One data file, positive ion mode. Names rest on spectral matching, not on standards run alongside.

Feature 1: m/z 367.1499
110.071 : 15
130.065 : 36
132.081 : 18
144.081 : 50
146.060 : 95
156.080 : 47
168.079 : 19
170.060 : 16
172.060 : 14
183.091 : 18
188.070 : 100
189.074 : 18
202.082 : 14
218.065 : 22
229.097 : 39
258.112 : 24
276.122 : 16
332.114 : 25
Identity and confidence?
Tentative: 1-beta-D-Glucopyranosyl-L-tryptophan (C17H22N2O7, [M+H]+), NC(Cc1cn(C2OC(CO)C(O)C(O)C2O)c2ccccc12)C(=O)O, or a close isomer. Belongs to Nucleosides, nucleotides, and analogues / Nucleoside and nucleotide analogues. RT 48 s.
Peaks:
332.114: C17H18NO6+ loss of H2O + NH3
276.122: C15H18NO4+ loss of C2H5NO3
258.112: C15H16NO3+
229.097: C13H13N2O2+
218.065: C8H12NO6+
188.070: C11H10NO2+
183.091: C12H11N2+
172.060: C7H10NO4+
170.060: C11H8NO+
168.079: C12H10N+
156.080: C11H10N+
146.060: C9H8NO+
144.081: C10H10N+
132.081: C9H10N+
130.065: C9H8N+

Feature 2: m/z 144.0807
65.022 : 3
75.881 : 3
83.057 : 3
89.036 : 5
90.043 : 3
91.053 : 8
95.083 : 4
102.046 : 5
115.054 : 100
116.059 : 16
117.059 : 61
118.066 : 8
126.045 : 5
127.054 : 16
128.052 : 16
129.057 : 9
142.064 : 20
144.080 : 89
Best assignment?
The ion is C10H10N+. Likely class: Indoles and derivatives. Estimated probability 1.00. RT 74 s.
Peaks:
144.080: precursor
127.054: C10H7+ loss of NH3
115.054: C9H7+ loss of CH3N
91.053: C7H7+ loss of C3H3N

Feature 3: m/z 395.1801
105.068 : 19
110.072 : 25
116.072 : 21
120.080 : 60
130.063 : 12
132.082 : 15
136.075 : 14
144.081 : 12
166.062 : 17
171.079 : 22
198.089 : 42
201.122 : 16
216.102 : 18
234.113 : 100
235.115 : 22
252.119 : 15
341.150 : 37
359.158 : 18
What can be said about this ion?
Ion C19H27N2O7+, likely [M+H]+ of C19H26N2O7; structure open. Likely class: Carboxylic acids and derivatives. Estimated probability 0.90. RT 184 s.
Peaks:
359.158: C19H23N2O5+ loss of 2 H2O
341.150: C19H21N2O4+ loss of 3 H2O
234.113: C13H16NO3+
216.102: C13H14NO2+
201.122: C9H17N2O3+
198.089: C13H12NO+
166.062: C9H10O3+•
144.081: C10H10N+
136.075: C8H10NO+
120.080: C8H10N+

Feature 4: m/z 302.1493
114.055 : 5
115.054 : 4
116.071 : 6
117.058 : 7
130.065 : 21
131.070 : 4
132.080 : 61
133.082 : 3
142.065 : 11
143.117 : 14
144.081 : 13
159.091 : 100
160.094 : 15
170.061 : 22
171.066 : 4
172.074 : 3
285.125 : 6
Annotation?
The ion is C16H20N3O3+. Likely class: Carboxylic acids and derivatives. Estimated probability 1.00. RT 189 s.
Peaks:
285.125: C16H17N2O3+ loss of NH3
170.061: C11H8NO+
159.091: C10H11N2+
144.081: C10H10N+
143.117: C7H15N2O+
142.065: C10H8N+
132.080: C9H10N+
130.065: C9H8N+
116.071: C5H10NO2+
115.054: C9H7+
114.055: C5H8NO2+

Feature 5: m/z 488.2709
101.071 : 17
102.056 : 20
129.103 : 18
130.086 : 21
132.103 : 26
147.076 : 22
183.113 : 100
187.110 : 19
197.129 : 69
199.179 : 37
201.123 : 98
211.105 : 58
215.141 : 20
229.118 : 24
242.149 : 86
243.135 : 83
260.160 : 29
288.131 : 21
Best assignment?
Ion C21H38N5O8+, likely [M+H]+ of C21H37N5O8; structure open. Estimated probability 0.95. RT 192 s.
Peaks:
260.160: C11H22N3O4+
243.135: C14H17N3O+•
242.149: C11H20N3O3+
229.118: C10H17N2O4+
215.141: C13H17N3+•
201.123: C9H17N2O3+
199.179: C11H23N2O+
197.129: C10H17N2O2+
187.110: C11H13N3+•
183.113: C9H15N2O2+
147.076: C5H11N2O3+
130.086: C6H12NO2+
101.071: C4H9N2O+

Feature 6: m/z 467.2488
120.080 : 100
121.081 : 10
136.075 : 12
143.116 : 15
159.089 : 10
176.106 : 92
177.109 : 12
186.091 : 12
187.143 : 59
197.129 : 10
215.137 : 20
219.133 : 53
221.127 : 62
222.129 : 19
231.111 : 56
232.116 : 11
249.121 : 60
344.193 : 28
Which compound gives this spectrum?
Ion C22H35N4O7+, likely [M+H]+ of C22H34N4O7; structure open. Likely class: Polypeptides. Estimated probability 0.96. RT 203 s.
Candidates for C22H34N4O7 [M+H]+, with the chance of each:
CC(C)CC(NC(=O)C(NC(=O)C(N)Cc1ccccc1)C(C)O)C(=O)NC(CO)C(=O)O (in silico) 0.16
CCC(C)C(NC(=O)C(NC(=O)C(N)Cc1ccccc1)C(C)O)C(=O)NC(CO)C(=O)O (in silico) 0.07
none of these 0.77
Peaks:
249.121: C13H17N2O3+
231.111: C13H15N2O2+
221.127: C12H17N2O2+
219.133: C9H19N2O4+
215.137: C10H19N2O3+
197.129: C10H17N2O2+
187.143: C9H19N2O2+
186.091: C12H12NO+
176.106: C11H14NO+
136.075: C8H10NO+
120.080: C8H10N+

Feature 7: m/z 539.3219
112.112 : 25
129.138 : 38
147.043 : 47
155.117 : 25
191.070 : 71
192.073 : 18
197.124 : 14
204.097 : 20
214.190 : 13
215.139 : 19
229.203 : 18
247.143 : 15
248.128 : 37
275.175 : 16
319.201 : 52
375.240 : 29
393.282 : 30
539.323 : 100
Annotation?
Ion C30H43N4O5+, likely [M+H]+ of C30H42N4O5; structure open. Estimated probability 0.95. RT 212 s.
Candidates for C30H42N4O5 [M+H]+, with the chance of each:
COc1ccc(C=CC(=O)N2CCCCNCCCNC(c3ccc(O)cc3)CC(=O)NCCC2)cc1OC (in silico) 0.13
none of these 0.87
Peaks:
539.323: precursor
393.282: C21H37N4O3+
319.201: C18H27N2O3+
275.175: C16H23N2O2+
248.128: C14H18NO3+
247.143: C14H19N2O2+
215.139: C10H19N2O3+
214.190: C11H24N3O+
204.097: C7H14N3O4+
197.124: C5H17N4O4+
191.070: C11H11O3+
155.117: C8H15N2O+
147.043: C9H7O2+
129.138: C7H17N2+
112.112: C7H14N+

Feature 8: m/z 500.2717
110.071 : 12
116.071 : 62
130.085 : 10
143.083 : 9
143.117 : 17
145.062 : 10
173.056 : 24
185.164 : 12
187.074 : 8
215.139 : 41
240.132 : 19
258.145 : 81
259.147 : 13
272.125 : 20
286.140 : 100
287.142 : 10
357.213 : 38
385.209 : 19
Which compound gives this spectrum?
Ion C22H38N5O8+, likely [M+H]+ of C22H37N5O8; structure open. Estimated probability 0.93. RT 216 s.
Peaks:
385.209: C17H29N4O6+
357.213: C16H29N4O5+
258.145: C11H20N3O4+
215.139: C10H19N2O3+
185.164: C10H21N2O+
173.056: C6H9N2O4+
130.085: C6H12NO2+
116.071: C5H10NO2+
110.071: C5H8N3+

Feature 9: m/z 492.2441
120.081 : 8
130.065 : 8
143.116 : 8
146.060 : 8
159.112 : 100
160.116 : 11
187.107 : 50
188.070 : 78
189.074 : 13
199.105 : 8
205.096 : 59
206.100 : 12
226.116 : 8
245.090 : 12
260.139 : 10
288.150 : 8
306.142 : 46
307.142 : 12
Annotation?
Ion C23H34N5O7+, likely [M+H]+ of C23H33N5O7; structure open. Estimated probability 0.95. RT 220 s.
Candidates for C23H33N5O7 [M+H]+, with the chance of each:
CC(C)C(NC(=O)C(N)CO)C(=O)NC(C(=O)NC(Cc1c[nH]c2ccccc12)C(=O)O)C(C)O (in silico) 0.18
none of these 0.82
Peaks:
307.142: C16H21NO5+•
288.150: C7H22N5O7+
260.139: C14H18N3O2+
245.090: C13H13N2O3+
205.096: C11H13N2O2+
188.070: C11H10NO2+
187.107: C8H15N2O3+
159.112: C7H15N2O2+
146.060: C9H8NO+
130.065: C9H8N+
120.081: C8H10N+

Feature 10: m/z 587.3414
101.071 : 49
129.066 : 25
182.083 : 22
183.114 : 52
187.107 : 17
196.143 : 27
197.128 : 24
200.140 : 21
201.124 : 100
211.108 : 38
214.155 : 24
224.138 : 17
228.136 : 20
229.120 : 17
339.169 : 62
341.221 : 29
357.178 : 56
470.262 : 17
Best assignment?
Ion C26H47N6O9+, likely [M+H]+ of C26H46N6O9; structure open. Likely class: Carboxylic acids and derivatives. Estimated probability 0.96. RT 224 s.
Peaks:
470.262: C21H36N5O7+
341.221: C18H31NO5+•
229.120: C11H13N6+
224.138: C11H18N3O2+
214.155: C10H20N3O2+
211.108: C10H15N2O3+
201.124: C12H15N3+•
197.128: C10H17N2O2+
196.143: C10H18N3O+
187.107: C8H15N2O3+
182.083: C12H10N2+•
129.066: C5H9N2O2+
101.071: C4H9N2O+

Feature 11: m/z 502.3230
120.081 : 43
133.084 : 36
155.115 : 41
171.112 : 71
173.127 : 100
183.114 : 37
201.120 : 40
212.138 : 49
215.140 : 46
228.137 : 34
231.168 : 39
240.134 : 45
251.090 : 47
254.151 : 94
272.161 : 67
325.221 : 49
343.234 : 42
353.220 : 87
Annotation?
Ion C23H44N5O7+, likely [M+H]+ of C23H43N5O7; structure open. Estimated probability 0.92. RT 227 s.
Peaks:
343.234: C16H31N4O4+
272.161: C12H22N3O4+
240.134: C11H18N3O3+
228.137: C15H18NO+
215.140: C13H17N3+•
212.138: C10H18N3O2+
173.127: C8H17N2O2+
171.112: C8H15N2O2+
120.081: C8H10N+

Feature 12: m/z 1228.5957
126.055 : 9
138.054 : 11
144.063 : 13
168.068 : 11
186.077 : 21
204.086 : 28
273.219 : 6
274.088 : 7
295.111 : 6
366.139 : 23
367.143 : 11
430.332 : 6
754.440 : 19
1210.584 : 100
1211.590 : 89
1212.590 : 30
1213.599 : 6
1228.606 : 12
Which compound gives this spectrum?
The ion is C56H94NO28+. Likely class: Steroids and steroid derivatives. Estimated probability 0.95. RT 244 s.
Peaks:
1228.606: precursor
1211.590: C56H93NO27+•
1210.584: C56H92NO27+ loss of H2O
430.332: C27H44NO3+
367.143: C21H21NO5+•
366.139: C14H24NO10+
295.111: C22H15O+
273.219: C19H29O+
204.086: C8H14NO5+
186.077: C8H12NO4+
138.054: C7H8NO2+
126.055: C6H8NO2+

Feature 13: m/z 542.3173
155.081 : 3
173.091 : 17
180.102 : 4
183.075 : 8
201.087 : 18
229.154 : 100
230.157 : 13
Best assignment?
The ion is C25H44N5O8+. Likely class: Polypeptides. Estimated probability 0.99. RT 246 s.
Peaks:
229.154: C11H21N2O3+
201.087: C8H13N2O4+
173.091: C7H13N2O3+

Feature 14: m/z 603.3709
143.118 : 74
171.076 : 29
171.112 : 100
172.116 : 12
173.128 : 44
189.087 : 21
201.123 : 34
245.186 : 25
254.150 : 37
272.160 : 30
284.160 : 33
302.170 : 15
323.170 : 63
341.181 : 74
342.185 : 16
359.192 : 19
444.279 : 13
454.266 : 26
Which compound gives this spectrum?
Ion C27H51N6O9+, likely [M+H]+ of C27H50N6O9; structure open. Likely class: Carboxylic acids and derivatives. Estimated probability 0.98. RT 251 s.
Peaks:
444.279: C20H38N5O6+
359.192: C15H27N4O6+
302.170: C13H24N3O5+
284.160: C13H22N3O4+
272.160: C12H22N3O4+
245.186: C12H25N2O3+
201.123: C9H17N2O3+
173.128: C8H17N2O2+
171.112: C8H15N2O2+
171.076: C7H11N2O3+
143.118: C7H15N2O+

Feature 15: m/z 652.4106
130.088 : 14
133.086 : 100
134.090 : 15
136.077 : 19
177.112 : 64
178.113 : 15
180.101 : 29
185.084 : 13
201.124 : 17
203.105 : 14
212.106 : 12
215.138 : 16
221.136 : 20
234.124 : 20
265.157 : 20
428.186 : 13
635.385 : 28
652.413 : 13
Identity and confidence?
The ion is C28H62NO15+. Estimated probability 0.92. RT 251 s.
Peaks:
652.413: precursor
635.385: C28H59O15+ loss of NH3
265.157: C19H21O+
234.124: C14H18O3+•
212.106: C14H14NO+
203.105: C13H15O2+
185.084: C12H11NO+•
180.101: C10H14NO2+
177.112: C8H17O4+
133.086: C6H13O3+

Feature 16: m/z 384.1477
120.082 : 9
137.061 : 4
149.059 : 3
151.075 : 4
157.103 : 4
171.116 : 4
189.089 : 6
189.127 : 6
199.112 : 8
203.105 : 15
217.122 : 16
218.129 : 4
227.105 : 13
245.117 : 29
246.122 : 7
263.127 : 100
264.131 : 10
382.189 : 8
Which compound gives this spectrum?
The ion is C18H26NO6S+. Estimated probability 0.94. RT 255 s.
Peaks:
263.127: C15H19O4+
245.117: C15H17O3+
227.105: C15H15O2+
217.122: C14H17O2+
203.105: C13H15O2+
199.112: C14H15O+
189.127: C13H17O+
189.089: C12H13O2+
151.075: C9H11O2+

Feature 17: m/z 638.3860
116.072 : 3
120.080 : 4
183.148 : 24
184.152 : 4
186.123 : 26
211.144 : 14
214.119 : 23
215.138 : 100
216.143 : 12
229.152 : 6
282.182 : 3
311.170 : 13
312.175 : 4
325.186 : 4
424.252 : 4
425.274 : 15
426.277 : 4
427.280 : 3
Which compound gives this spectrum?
Ion C30H52N7O8+, likely [M+H]+ of C30H51N7O8; structure open. Likely class: Polypeptides. Estimated probability 0.90. RT 257 s.
Peaks:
425.274: C21H37N4O5+
215.138: C10H19N2O3+
214.119: C9H16N3O3+
211.144: C11H19N2O2+
186.123: C8H16N3O2+

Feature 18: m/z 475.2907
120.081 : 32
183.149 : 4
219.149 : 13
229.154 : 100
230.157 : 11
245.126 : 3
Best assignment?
The ion is C25H39N4O5+. Estimated probability 1.00. RT 272 s.
Peaks:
229.154: C11H21N2O3+
219.149: C13H19N2O+
183.149: C10H19N2O+
120.081: C8H10N+

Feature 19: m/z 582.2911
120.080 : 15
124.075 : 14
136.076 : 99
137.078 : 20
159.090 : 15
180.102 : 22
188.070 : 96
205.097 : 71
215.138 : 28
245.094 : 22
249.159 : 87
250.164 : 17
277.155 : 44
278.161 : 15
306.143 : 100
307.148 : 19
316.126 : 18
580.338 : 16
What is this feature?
Ion C30H40N5O7+, likely [M+H]+ of C30H39N5O7; structure open. Likely class: Polypeptides. Estimated probability 0.97. RT 276 s.
Candidates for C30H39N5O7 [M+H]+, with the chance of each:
CCC(C)C(NC(=O)C(N)Cc1ccc(O)cc1)C(=O)NC(C(=O)NC(Cc1c[nH]c2ccccc12)C(=O)O)C(C)O (in silico) 0.09
CC(C)CC(NC(=O)C(N)Cc1ccc(O)cc1)C(=O)NC(C(=O)NC(Cc1c[nH]c2ccccc12)C(=O)O)C(C)O (in silico) 0.06
none of these 0.85
Peaks:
316.126: C11H18N5O6+
306.143: C15H20N3O4+
277.155: C15H21N2O3+
249.159: C14H21N2O2+
215.138: C10H19N2O3+
205.097: C11H13N2O2+
188.070: C11H10NO2+
180.102: C10H14NO2+
159.090: C10H11N2+
136.076: C8H10NO+
124.075: C7H10NO+
120.080: C8H10N+

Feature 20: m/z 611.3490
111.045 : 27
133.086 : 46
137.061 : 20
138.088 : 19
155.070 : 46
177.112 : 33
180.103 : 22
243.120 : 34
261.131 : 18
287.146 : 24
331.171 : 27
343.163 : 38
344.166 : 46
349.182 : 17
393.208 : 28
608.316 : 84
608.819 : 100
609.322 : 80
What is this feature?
Not annotated. RT 284 s.

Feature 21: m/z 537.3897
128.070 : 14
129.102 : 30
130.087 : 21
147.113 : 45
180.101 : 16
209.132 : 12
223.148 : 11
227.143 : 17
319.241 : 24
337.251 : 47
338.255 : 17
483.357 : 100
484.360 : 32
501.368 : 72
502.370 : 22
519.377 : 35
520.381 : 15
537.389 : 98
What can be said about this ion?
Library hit: Lys-CA; C30H52N2O6; [M+H]+; CC(CCC(=O)NC(CCCCN)C(=O)O)C1CCC2C3C(O)CC4CC(O)CCC4(C)C3CC(O)C12C. RT 290 s.
Peaks:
537.389: precursor
519.377: C30H51N2O5+ loss of H2O
501.368: C30H49N2O4+ loss of 2 H2O
483.357: C30H47N2O3+ loss of 3 H2O
227.143: C16H19O+
223.148: C17H19+
209.132: C16H17+
147.113: C6H15N2O2+
130.087: C6H12NO2+
129.102: C6H13N2O+
128.070: C6H10NO2+

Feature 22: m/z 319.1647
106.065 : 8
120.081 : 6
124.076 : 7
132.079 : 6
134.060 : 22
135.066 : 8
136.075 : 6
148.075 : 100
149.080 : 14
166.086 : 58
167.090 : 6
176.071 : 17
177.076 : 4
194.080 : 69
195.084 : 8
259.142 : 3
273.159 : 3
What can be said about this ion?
The ion is C17H23N2O4+. Estimated probability 0.99. RT 299 s.
Peaks:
194.080: C10H12NO3+
176.071: C10H10NO2+
166.086: C9H12NO2+
148.075: C9H10NO+
136.075: C8H10NO+
134.060: C8H8NO+
132.079: C9H10N+
124.076: C7H10NO+
120.081: C8H10N+
106.065: C7H8N+

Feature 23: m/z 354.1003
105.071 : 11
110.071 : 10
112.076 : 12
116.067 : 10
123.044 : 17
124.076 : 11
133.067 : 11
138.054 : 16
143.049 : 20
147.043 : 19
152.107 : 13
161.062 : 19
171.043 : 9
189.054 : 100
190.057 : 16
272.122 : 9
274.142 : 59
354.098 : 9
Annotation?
Ion C16H20NO6S+, likely [M+H]+ of C16H19NO6S; structure open. Estimated probability 0.92. RT 321 s.
Candidates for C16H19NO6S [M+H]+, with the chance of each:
O=C(C=CC=Cc1ccc(O)c(OS(=O)(=O)O)c1)N1CCCCC1 (in silico) 0.08
O=C(C=CC=Cc1ccc(OS(=O)(=O)O)c(O)c1)N1CCCCC1 (in silico) 0.07
none of these 0.85
Peaks:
354.098: precursor
274.142: C16H20NO3+ loss of SO3
189.054: C11H9O3+
171.043: C11H7O2+
161.062: C7H13O2S+
152.107: C9H14NO+
147.043: C9H7O2+
143.049: C10H7O+
138.054: C7H8NO2+
133.067: C6H13OS+
124.076: C7H10NO+
123.044: C7H7O2+
112.076: C6H10NO+

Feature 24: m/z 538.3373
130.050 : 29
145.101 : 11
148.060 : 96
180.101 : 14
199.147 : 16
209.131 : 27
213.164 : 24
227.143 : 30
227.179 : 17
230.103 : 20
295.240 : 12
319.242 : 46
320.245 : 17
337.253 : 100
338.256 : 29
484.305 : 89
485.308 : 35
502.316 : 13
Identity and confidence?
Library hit: Glu-CA; C29H47NO8; [M+H]+; CC(CCC(=O)NC(CCC(=O)O)C(=O)O)C1CCC2C3C(O)CC4CC(O)CCC4(C)C3CC(O)C12C. RT 325 s.
Peaks:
502.316: C29H44NO6+ loss of 2 H2O
484.305: C29H42NO5+ loss of 3 H2O
295.240: C22H31+
230.103: C10H16NO5+
227.179: C17H23+
227.143: C16H19O+
213.164: C16H21+
209.131: C16H17+
199.147: C15H19+
148.060: C5H10NO4+
145.101: C11H13+
130.050: C5H8NO3+

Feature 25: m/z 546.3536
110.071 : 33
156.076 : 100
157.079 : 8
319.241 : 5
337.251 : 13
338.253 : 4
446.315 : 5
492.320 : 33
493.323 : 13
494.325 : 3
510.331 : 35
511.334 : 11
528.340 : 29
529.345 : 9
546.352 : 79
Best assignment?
[M+H]+ of His-CA (C30H47N3O6); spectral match. CC(CCC(=O)NC(Cc1c[nH]cn1)C(=O)O)C1CCC2C3C(O)CC4CC(O)CCC4(C)C3CC(O)C12C. RT 337 s.
Peaks:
546.352: precursor
528.340: C30H46N3O5+ loss of H2O
510.331: C30H44N3O4+ loss of 2 H2O
492.320: C30H42N3O3+ loss of 3 H2O
446.315: C29H40N3O+
337.251: C24H33O+
319.241: C24H31+
156.076: C6H10N3O2+
110.071: C5H8N3+ histidine immonium

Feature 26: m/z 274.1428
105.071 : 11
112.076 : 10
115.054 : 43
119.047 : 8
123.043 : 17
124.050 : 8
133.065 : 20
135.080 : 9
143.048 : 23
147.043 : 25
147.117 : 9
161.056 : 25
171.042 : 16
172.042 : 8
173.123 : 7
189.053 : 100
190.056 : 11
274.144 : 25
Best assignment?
The ion is C16H20NO3+. Estimated probability 1.00. RT 338 s.
Peaks:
274.144: precursor
189.053: C11H9O3+ loss of C5H11N
147.117: C11H15+
147.043: C9H7O2+
143.048: C10H7O+
135.080: C9H11O+
133.065: C9H9O+
123.043: C7H7O2+
115.054: C9H7+
112.076: C6H10NO+
105.071: C8H9+

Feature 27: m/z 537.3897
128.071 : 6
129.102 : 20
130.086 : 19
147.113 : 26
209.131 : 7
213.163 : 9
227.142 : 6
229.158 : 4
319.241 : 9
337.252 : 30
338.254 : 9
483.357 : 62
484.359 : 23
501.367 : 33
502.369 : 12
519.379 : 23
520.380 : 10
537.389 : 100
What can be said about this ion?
Neutral formula C30H52N2O6 ([M+H]+); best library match Lys-CA, SMILES CC(CCC(=O)NC(CCCCN)C(=O)O)C1CCC2C3C(O)CC4CC(O)CCC4(C)C3CC(O)C12C. RT 341 s.
Peaks:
537.389: precursor
519.379: C30H51N2O5+ loss of H2O
501.367: C30H49N2O4+ loss of 2 H2O
483.357: C30H47N2O3+ loss of 3 H2O
229.158: C16H21O+
227.142: C16H19O+
213.163: C16H21+
209.131: C16H17+
147.113: C6H15N2O2+
130.086: C6H12NO2+
129.102: C6H13N2O+
128.071: C6H10NO2+

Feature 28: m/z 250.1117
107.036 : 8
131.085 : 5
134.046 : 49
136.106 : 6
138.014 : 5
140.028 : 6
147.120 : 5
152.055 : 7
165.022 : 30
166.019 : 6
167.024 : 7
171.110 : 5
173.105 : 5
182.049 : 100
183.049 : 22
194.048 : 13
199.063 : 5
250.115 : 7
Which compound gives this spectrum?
Ion C11H16N5S+, likely [M+H]+ of C11H15N5S; structure open. Likely class: Imidazopyrimidines. Estimated probability 0.92. RT 345 s.
Candidates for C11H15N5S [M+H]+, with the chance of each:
N-(3-methylbut-2-enyl)-2-methylsulfanyl-7H-purin-6-amine, CSc1nc(NCC=C(C)C)c2[nH]cnc2n1 0.34
none of these 0.66
Peaks:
194.048: C7H8N5S+ loss of C4H8
182.049: C6H8N5S+ loss of C5H8
165.022: C6H5N4S+ loss of C5H11N
140.028: C5H6N3S+
134.046: C5H4N5+
107.036: C4H3N4+

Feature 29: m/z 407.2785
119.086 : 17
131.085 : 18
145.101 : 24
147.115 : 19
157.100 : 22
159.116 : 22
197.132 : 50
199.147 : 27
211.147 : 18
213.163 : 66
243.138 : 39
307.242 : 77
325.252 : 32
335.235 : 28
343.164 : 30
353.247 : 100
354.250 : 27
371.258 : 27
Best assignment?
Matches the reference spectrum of 3-alpha-7-beta-12-keto. Formula C24H38O5, ion [M+H]+, structure CC(CCC(=O)O)C1CCC2C3C(O)CC4CC(O)CCC4(C)C3CC(=O)C12C. Class: Steroids and steroid derivatives. RT 346 s.
Peaks:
371.258: C24H35O3+ loss of 2 H2O
353.247: C24H33O2+ loss of 3 H2O
335.235: C24H31O+ loss of H8O4
325.252: C23H33O+ loss of CH6O4
307.242: C23H31+
213.163: C16H21+
211.147: C16H19+
199.147: C15H19+
197.132: C15H17+
159.116: C12H15+
157.100: C12H13+
145.101: C11H13+
131.085: C10H11+
119.086: C9H11+

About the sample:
The study covers: Homo sapiens, Rattus norvegicus
Acquired on: maXis
Preparation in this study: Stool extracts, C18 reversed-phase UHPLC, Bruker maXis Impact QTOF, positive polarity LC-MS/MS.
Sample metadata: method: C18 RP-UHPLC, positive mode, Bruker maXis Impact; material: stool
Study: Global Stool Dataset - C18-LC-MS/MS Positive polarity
